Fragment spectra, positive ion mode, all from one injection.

{"title": "F1", "parent_mz": 285.2800, "z": "1+", "msms": {"71.0854": [8.2, "C5H11+"], "89.0602": 19.7, "95.0859": [8.2, "C7H11+"], "97.1014": [7.1, "C7H13+"], "103.0757": [15.1, "C5H11O2+"], "111.0801": [3.3, "C7H11O+"], "117.0917": [6.1, "C6H13O2+"], "131.1081": 3.4, "153.1281": [3.9, "C10H17O+"], "201.1849": [4.7, "C12H25O2+ loss of C6H12"], "285.2790": [100.0, "C18H37O2+ (precursor)"]}}
Result: Ion C18H37O2+, likely [M+H]+ of C18H36O2; structure open. Likely class: Fatty Acyls. Estimated probability 0.98. Elutes at 1036 s.
Structure candidates for C18H36O2 [M+H]+, most likely first: 0.30 stearic acid, CCCCCCCCCCCCCCCCCC(=O)O | 0.08 ethyl hexadecanoate, CCCCCCCCCCCCCCCC(=O)OCC | 0.03 Butyl myristate, CCCCCCCCCCCCCC(=O)OCCCC | 0.59 none of these

{"title": "F2", "parent_mz": 431.3159, "z": "1+", "msms": {"81.0696": [11.4, "C6H9+"], "97.0651": [62.4, "C6H9O+"], "107.0854": [14.3, "C8H11+"], "109.1018": [13.4, "C8H13+"], "121.1019": [12.7, "C9H13+"], "125.0597": [9.4, "C7H9O2+"], "133.1012": [11.8, "C10H13+"], "149.0963": [15.5, "C10H13O+"], "159.1169": [11.0, "C12H15+"], "171.1170": [7.5, "C13H15+"], "175.1126": [9.6, "C12H15O+"], "177.1278": [29.4, "C12H17O+"], "187.1474": 4.6, "395.2946": [24.4, "C27H39O2+ loss of 2 H2O"], "431.3147": [100.0, "C27H43O4+ (precursor)"]}}
Result: Ion formula C27H43O4+; adduct and structure open. Likely class: Steroids and steroid derivatives. Estimated probability 1.00. Elutes at 696 s.

{"title": "F3", "parent_mz": 812.6146, "z": "1+", "msms": {"86.0967": 3.2, "119.0857": [10.8, "C9H11+"], "160.0430": 8.1, "184.0735": [100.0, "C5H15NO4P+"], "653.4421": 3.2, "810.5994": 7.9, "812.6142": [11.0, "C46H87NO8P+ (precursor)"]}}
Result: PC 38:3, C46H86NO8P, [M+H]+; phosphatidylcholine by its class-specific fragments. Only the total of carbons and double bonds is known. Elutes at 1159 s.

{"title": "F4", "parent_mz": 319.2270, "z": "1+", "msms": {"79.0541": [12.6, "C6H7+"], "91.0546": [14.7, "C7H7+"], "95.0861": [7.9, "C7H11+"], "105.0702": [18.5, "C8H9+"], "107.0862": [7.6, "C8H11+"], "109.1014": [13.6, "C8H13+"], "121.0652": [18.7, "C8H9O+"], "129.0702": [10.6, "C10H9+"], "133.0648": [18.3, "C9H9O+"], "135.0803": [5.0, "C9H11O+"], "147.0806": [8.4, "C10H11O+"], "157.1016": [6.3, "C12H13+"], "169.0998": 4.9, "173.0976": 5.5, "175.1116": 3.4, "185.1330": 3.7, "189.1280": [11.5, "C13H17O+"], "215.1449": 6.6, "273.2210": [5.4, "C19H29O+ loss of CH2O2"], "299.2008": 14.8, "301.2167": [100.0, "C20H29O2+ loss of H2O"], "317.2113": 24.9, "319.2262": [47.5, "C20H31O3+ (precursor)"]}}
Result: Ion formula C20H31O3+; adduct and structure open. Estimated probability 1.00. Elutes at 705 s.

{"title": "F5", "parent_mz": 317.2112, "z": "1+", "msms": {"79.0542": [15.0, "C6H7+"], "81.0698": [16.0, "C6H9+"], "91.0543": [26.5, "C7H7+"], "93.0698": [10.3, "C7H9+"], "105.0699": [27.2, "C8H9+"], "107.0493": [10.7, "C7H7O+"], "109.1013": [12.1, "C8H13+"], "117.0699": [22.2, "C9H9+"], "119.0854": [12.6, "C9H11+"], "121.0649": [14.6, "C8H9O+"], "129.0699": [20.9, "C10H9+"], "131.0856": [21.2, "C10H11+"], "133.0646": [35.1, "C9H9O+"], "141.0699": [11.4, "C11H9+"], "143.0853": [15.4, "C11H11+"], "145.0647": [24.4, "C10H9O+"], "147.0805": [20.2, "C10H11O+"], "155.0854": [15.5, "C12H11+"], "157.1009": [11.0, "C12H13+"], "159.0803": [18.4, "C11H11O+"], "169.1011": [16.6, "C13H13+"], "173.0963": [13.0, "C12H13O+"], "185.0964": [12.5, "C13H13O+"], "189.1275": [22.2, "C13H17O+"], "215.1430": [19.5, "C15H19O+"], "281.1898": [17.1, "C20H25O+ loss of 2 H2O"], "299.2006": [73.4, "C20H27O2+ loss of H2O"], "317.2109": [100.0, "C20H29O3+ (precursor)"]}}
Result: Ion formula C20H29O3+; adduct and structure open. Estimated probability 1.00. Elutes at 678 s.

{"title": "F6", "parent_mz": 324.2725, "z": "1+", "msms": {"94.0653": [7.2, "C6H8N+"], "108.0812": [20.9, "C7H10N+"], "114.0377": [4.8, "C5H8NS+"], "127.0454": 19.5, "141.0604": 3.9, "290.2846": [4.4, "C20H36N+ loss of H2S"], "309.2491": 12.6, "324.2719": [100.0, "C20H38NS+ (precursor)"]}}
Result: Formula only (level 4): ion C20H38NS+; adduct uncertain. Elutes at 1136 s.

{"title": "F7", "parent_mz": 336.3271, "z": "1+", "msms": {"69.0703": [20.8, "C5H9+"], "81.0702": [62.5, "C6H9+"], "83.0859": [47.5, "C6H11+"], "95.0858": [68.2, "C7H11+"], "97.1016": [35.7, "C7H13+"], "100.0765": [14.7, "C5H10NO+"], "109.1015": [43.2, "C8H13+"], "114.0920": [19.2, "C6H12NO+"], "121.1017": [18.7, "C9H13+"], "123.1172": [19.5, "C9H15+"], "135.1176": [14.7, "C10H15+"], "137.1328": [10.9, "C10H17+"], "149.1326": [9.1, "C11H17+"], "156.1382": [9.1, "C9H18NO+"], "175.1487": [6.1, "C13H19+"], "198.1855": [8.0, "C12H24NO+"], "226.2173": 4.0, "240.2335": [5.9, "C15H30NO+ loss of C7H12"], "301.2902": [24.4, "C22H37+ loss of H2O + NH3"], "319.3001": [100.0, "C22H39O+ loss of NH3"], "336.3269": [84.0, "C22H42NO+ (precursor)"]}}
Result: Ion C22H42NO+, likely [M+H]+ of C22H41NO; structure open. Estimated probability 0.90. Elutes at 999 s.

{"title": "F8", "parent_mz": 429.3737, "z": "1+", "msms": {"81.0703": [4.0, "C6H9+"], "95.0853": [5.4, "C7H11+"], "109.1015": [5.8, "C8H13+"], "121.1013": 2.9, "137.0966": [7.2, "C9H13O+"], "149.0967": [12.7, "C10H13O+"], "163.1119": [17.1, "C11H15O+"], "165.0912": [100.0, "C10H13O2+"], "175.1112": [5.5, "C12H15O+"], "177.0913": [17.7, "C11H13O2+"], "187.1116": 3.6, "189.1286": 2.2, "191.1071": [16.7, "C12H15O2+"], "203.1070": 3.1, "205.1230": [16.0, "C13H17O2+"], "219.1387": [6.6, "C14H19O2+"], "429.3729": [70.7, "C29H49O2+ (precursor)"]}}
Result: Ion formula C29H49O2+; adduct and structure open. Likely class: Prenol lipids. Estimated probability 0.98. Elutes at 1163 s.

{"title": "F9", "parent_mz": 466.3296, "z": "1+", "msms": {"84.0808": [13.4, "C5H10N+"], "95.0853": 2.4, "98.9845": [7.6, "H4O4P+"], "155.0104": [10.5, "C3H8O5P+"], "294.3158": [97.9, "C20H40N+"], "312.3264": [22.4, "C20H42NO+"], "448.3185": [6.7, "C23H47NO5P+ loss of H2O"], "466.3284": [100.0, "C23H49NO6P+ (precursor)"]}}
Result: Ion C23H49NO6P+, likely [M+H]+ of C23H48NO6P; structure open. Likely class: Glycerophospholipids. Estimated probability 0.95. Elutes at 794 s.

{"title": "F10", "parent_mz": 331.2644, "z": "1+", "msms": {"67.0546": [6.2, "C5H7+"], "81.0701": [29.1, "C6H9+"], "91.0548": [26.6, "C7H7+"], "95.0859": [35.1, "C7H11+"], "105.0705": [25.4, "C8H9+"], "119.0861": [31.0, "C9H11+"], "121.1019": [22.6, "C9H13+"], "133.1018": [21.8, "C10H13+"], "135.1171": [13.7, "C10H15+"], "147.1173": [14.5, "C11H15+"], "161.1331": [21.2, "C12H17+"], "175.1487": [12.7, "C13H19+"], "189.1654": 4.7, "203.1808": [7.8, "C15H23+"], "239.2379": [8.1, "C16H31O+ loss of C6H4O"], "331.2637": [100.0, "C22H35O2+ (precursor)"]}}
Result: Ion formula C22H35O2+; adduct and structure open. Likely class: Fatty Acyls. Estimated probability 1.00. Elutes at 914 s.

{"title": "F11", "parent_mz": 810.6013, "z": "1+", "msms": {"86.0966": 3.2, "125.0003": 3.4, "184.0737": [100.0, "C5H15NO4P+"], "808.5844": 2.1, "810.5998": [12.5, "C46H85NO8P+ (precursor)"]}}
Result: Ion C46H85NO8P+, likely [M+H]+ of C46H84NO8P; structure open. Likely class: Glycerophospholipids. Estimated probability 1.00. Elutes at 1162 s.

{"title": "F12", "parent_mz": 509.4570, "z": "1+", "msms": {"69.0699": 3.9, "83.0860": [15.6, "C6H11+"], "85.1018": [5.9, "C6H13+"], "95.0855": [15.4, "C7H11+"], "97.1017": [18.5, "C7H13+"], "109.1012": [9.1, "C8H13+"], "121.1018": [15.4, "C9H13+"], "135.1170": [17.5, "C10H15+"], "139.1117": [7.3, "C9H15O+"], "149.1328": [12.0, "C11H17+"], "153.1279": [7.5, "C10H17O+"], "163.1478": [7.3, "C12H19+"], "171.1383": [4.8, "C10H19O2+"], "185.1540": [4.9, "C11H21O2+"], "219.2111": [27.8, "C16H27+"], "237.2215": [100.0, "C16H29O+"], "255.2322": [51.6, "C16H31O2+"], "473.4346": [9.5, "C32H57O2+ loss of 2 H2O"], "491.4457": [7.8, "C32H59O3+ loss of H2O"]}}
Result: Ion formula C32H61O4+; adduct and structure open. Estimated probability 0.99. Elutes at 874 s.

{"title": "F13", "parent_mz": 605.4574, "z": "1+", "msms": {"81.0704": [10.7, "C6H9+"], "93.0702": [12.3, "C7H9+"], "105.0700": [14.9, "C8H9+"], "119.0851": [10.1, "C9H11+"], "131.0853": [15.5, "C10H11+"], "145.1018": [10.0, "C11H13+"], "157.1018": [5.8, "C12H13+"], "161.0970": [9.4, "C11H13O+"], "169.1014": [7.7, "C13H13+"], "175.1485": [5.9, "C13H19+"], "183.1173": [5.7, "C14H15+"], "193.1228": [5.1, "C12H17O2+"], "199.1492": [4.5, "C15H19+"], "201.1655": 5.5, "213.1644": [5.1, "C16H21+"], "239.1800": [4.6, "C18H23+"], "303.2321": [32.2, "C20H31O2+"], "605.4557": [100.0, "C40H61O4+ (precursor)"]}}
Result: Ion formula C40H61O4+; adduct and structure open. Estimated probability 0.99. Elutes at 730 s.

{"title": "F14", "parent_mz": 265.2538, "z": "1+", "msms": {"67.0544": [5.3, "C5H7+"], "81.0703": [16.3, "C6H9+"], "95.0859": [25.1, "C7H11+"], "97.1010": [12.1, "C7H13+"], "109.1017": [11.0, "C8H13+"], "121.1018": [13.0, "C9H13+"], "149.1338": [10.0, "C11H17+"], "163.1474": 6.6, "247.2419": [32.5, "C18H31+ loss of H2O"], "265.2531": [100.0, "C18H33O+ (precursor)"]}}
Result: Ion formula C18H33O+; adduct and structure open. Likely class: Fatty Acyls. Estimated probability 1.00. Elutes at 964 s.

{"title": "F15", "parent_mz": 249.1849, "z": "1+", "msms": {"79.0544": [19.0, "C6H7+"], "91.0544": [67.2, "C7H7+"], "93.0698": [25.4, "C7H9+"], "95.0852": [7.5, "C7H11+"], "103.0540": [5.4, "C8H7+"], "105.0701": [100.0, "C8H9+"], "107.0860": [9.4, "C8H11+"], "109.1010": 3.4, "117.0701": [11.7, "C9H9+"], "119.0856": [84.8, "C9H11+"], "121.1015": [6.4, "C9H13+"], "129.0697": [7.6, "C10H9+"], "131.0856": [7.1, "C10H11+"], "133.1015": [25.7, "C10H13+"], "135.0800": [5.6, "C9H11O+"], "143.0858": 4.1, "147.0807": [24.3, "C10H11O+"], "161.0964": [19.1, "C11H13O+ loss of C5H12O"], "165.0911": [21.2, "C10H13O2+ loss of C6H12"], "175.1117": [5.4, "C12H15O+ loss of C4H10O"], "179.1067": [16.4, "C11H15O2+ loss of C5H10"], "187.1492": 2.7, "189.1640": [23.3, "C14H21+ loss of C2H4O2"], "193.1222": [6.3, "C12H17O2+ loss of C4H8"], "203.1793": 3.4, "231.1744": [24.5, "C16H23O+ loss of H2O"], "249.1849": [61.3, "C16H25O2+ (precursor)"]}}
Result: Ion C16H25O2+, likely [M+H]+ of C16H24O2; structure open. Estimated probability 0.73. Elutes at 622 s.

{"title": "F16", "parent_mz": 758.5700, "z": "1+", "msms": {"86.0969": 3.3, "125.0004": 2.6, "184.0738": [100.0, "C5H15NO4P+"], "758.5671": [13.0, "C42H81NO8P+ (precursor)"]}}
Result: Lipid PC 34:2 (C42H80NO8P, [M+H]+); chains and positions are not fixed. Estimated probability 0.99. Elutes at 1004 s.

{"title": "F17", "parent_mz": 464.3138, "z": "1+", "msms": {"67.0543": 2.2, "70.0654": [2.5, "C4H8N+"], "81.0699": [5.2, "C6H9+"], "84.0809": [11.2, "C5H10N+"], "95.0861": [8.2, "C7H11+"], "98.9843": [11.1, "H4O4P+"], "155.0109": [11.0, "C3H8O5P+"], "292.3002": [63.3, "C20H38N+"], "310.3120": [20.4, "C20H40NO+"], "464.3132": [100.0, "C23H47NO6P+ (precursor)"]}}
Result: Tentative: LPE O-18:2 (C23H46NO6P, [M+H]+). (ether lysophosphatidylethanolamine). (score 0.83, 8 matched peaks). Elutes at 735 s.

{"title": "F18", "parent_mz": 299.2007, "z": "1+", "msms": {"79.0543": [4.2, "C6H7+"], "91.0540": [8.0, "C7H7+"], "95.0859": [3.6, "C7H11+"], "105.0701": [6.9, "C8H9+"], "109.1023": [4.1, "C8H13+"], "117.0704": [6.1, "C9H9+"], "119.0861": [4.5, "C9H11+"], "129.0699": [7.8, "C10H9+"], "131.0859": [10.7, "C10H11+"], "141.0696": [6.6, "C11H9+"], "145.0648": [8.4, "C10H9O+"], "147.0808": [8.6, "C10H11O+"], "155.0849": [8.9, "C12H11+"], "159.0804": [5.8, "C11H11O+"], "167.0837": 2.8, "169.1016": [9.2, "C13H13+"], "173.0957": [5.8, "C12H13O+"], "183.1173": [6.7, "C14H15+"], "197.0968": [6.2, "C14H13O+"], "201.1280": [4.1, "C14H17O+ loss of C6H10O"], "215.1441": [9.5, "C15H19O+ loss of C5H8O"], "253.1947": [4.7, "C19H25+ loss of CH2O2"], "281.1916": [12.0, "C20H25O+ loss of H2O"], "299.2005": [100.0, "C20H27O2+ (precursor)"]}}
Result: Ion formula C20H27O2+; adduct and structure open. Estimated probability 1.00. Elutes at 681 s.

{"title": "F19", "parent_mz": 363.2531, "z": "1+", "msms": {"79.0545": [11.5, "C6H7+"], "81.0702": [14.2, "C6H9+"], "91.0542": [20.9, "C7H7+"], "95.0854": [16.0, "C7H11+"], "105.0697": [27.1, "C8H9+"], "107.0495": [14.4, "C7H7O+"], "109.1013": [12.7, "C8H13+"], "117.0698": [15.5, "C9H9+"], "119.0857": [27.0, "C9H11+"], "121.0646": [18.6, "C8H9O+"], "129.0699": [13.5, "C10H9+"], "131.0853": [20.3, "C10H11+"], "133.0648": [47.8, "C9H9O+"], "135.0803": [15.3, "C9H11O+"], "143.0856": [22.7, "C11H11+"], "145.0649": [19.3, "C10H9O+"], "147.0804": [33.0, "C10H11O+"], "157.1008": [11.5, "C12H13+"], "159.0804": [21.6, "C11H11O+"], "161.0962": [12.3, "C11H13O+"], "215.1431": [15.3, "C15H19O+"], "227.1429": 21.6, "229.1586": [9.9, "C16H21O+"], "245.1534": [86.7, "C16H21O2+"], "263.1640": [12.5, "C16H23O3+"], "309.2205": [12.0, "C22H29O+ loss of 3 H2O"], "327.2310": [100.0, "C22H31O2+ loss of 2 H2O"], "345.2417": [44.2, "C22H33O3+ loss of H2O"]}}
Result: Ion formula C22H35O4+; adduct and structure open. Estimated probability 1.00. Elutes at 626 s.

{"title": "F20", "parent_mz": 324.2904, "z": "1+", "msms": {"82.0653": [14.2, "C5H8N+"], "96.0809": [4.6, "C6H10N+"], "264.2688": [100.0, "C18H34N+ loss of C2H4O2"], "306.2792": [18.2, "C20H36NO+ loss of H2O"]}}
Result: Ion formula C20H38NO2+; adduct and structure open. Estimated probability 1.00. Elutes at 763 s.

{"title": "F21", "parent_mz": 513.4887, "z": "1+", "msms": {"71.0856": [10.1, "C5H11+"], "85.1013": [14.2, "C6H13+"], "95.0862": [18.8, "C7H11+"], "97.1015": [6.9, "C7H13+"], "109.1017": [12.6, "C8H13+"], "123.1172": [6.7, "C9H15+"], "137.1327": [4.0, "C10H17+"], "239.2376": [100.0, "C16H31O+"], "257.2480": [80.1, "C16H33O2+"], "275.2591": [12.7, "C16H35O3+"]}}
Result: Ion formula C32H65O4+; adduct and structure open. Likely class: Fatty Acyls. Estimated probability 1.00. Elutes at 947 s.

{"title": "F22", "parent_mz": 291.2324, "z": "1+", "msms": {"67.0544": [6.7, "C5H7+"], "71.0494": 2.2, "79.0543": [46.4, "C6H7+"], "81.0702": [22.1, "C6H9+"], "91.0545": [48.6, "C7H7+"], "93.0701": [86.3, "C7H9+"], "95.0858": [24.5, "C7H11+"], "105.0702": [22.3, "C8H9+"], "107.0860": [38.5, "C8H11+"], "109.1013": [8.2, "C8H13+"], "119.0856": [18.3, "C9H11+"], "121.1018": [19.6, "C9H13+"], "123.1175": 3.0, "133.1012": [9.2, "C10H13+"], "135.1169": [9.2, "C10H15+"], "137.1322": 2.4, "145.1015": 2.7, "149.1322": [9.3, "C11H17+"], "163.1483": [17.6, "C12H19+"], "171.1176": 6.0, "175.1486": [7.0, "C13H19+"], "189.1280": [3.5, "C13H17O+"], "193.1233": 2.7, "207.1379": [8.2, "C13H19O2+ loss of C6H12"], "221.1538": [13.6, "C14H21O2+ loss of C5H10"], "235.1699": [6.1, "C15H23O2+ loss of C4H8"], "255.2105": [3.7, "C19H27+ loss of 2 H2O"], "291.2321": [100.0, "C19H31O2+ (precursor)"]}}
Result: Ion formula C19H31O2+; adduct and structure open. Likely class: Fatty Acyls. Estimated probability 1.00. Elutes at 714 s.

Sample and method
Organism: Mus musculus
Mass spectrometer: impact II
Preparation in this study: Extracts of adherent cells and conditioned media analysed by LC-MS/MS on a Bruker impact II qTOF.
Material: conditioned medium
Time: 24 h post exposure
Dose: MOI 20
Treatment: exposed to B. thailandensis
Strain: RAW264.7
Study: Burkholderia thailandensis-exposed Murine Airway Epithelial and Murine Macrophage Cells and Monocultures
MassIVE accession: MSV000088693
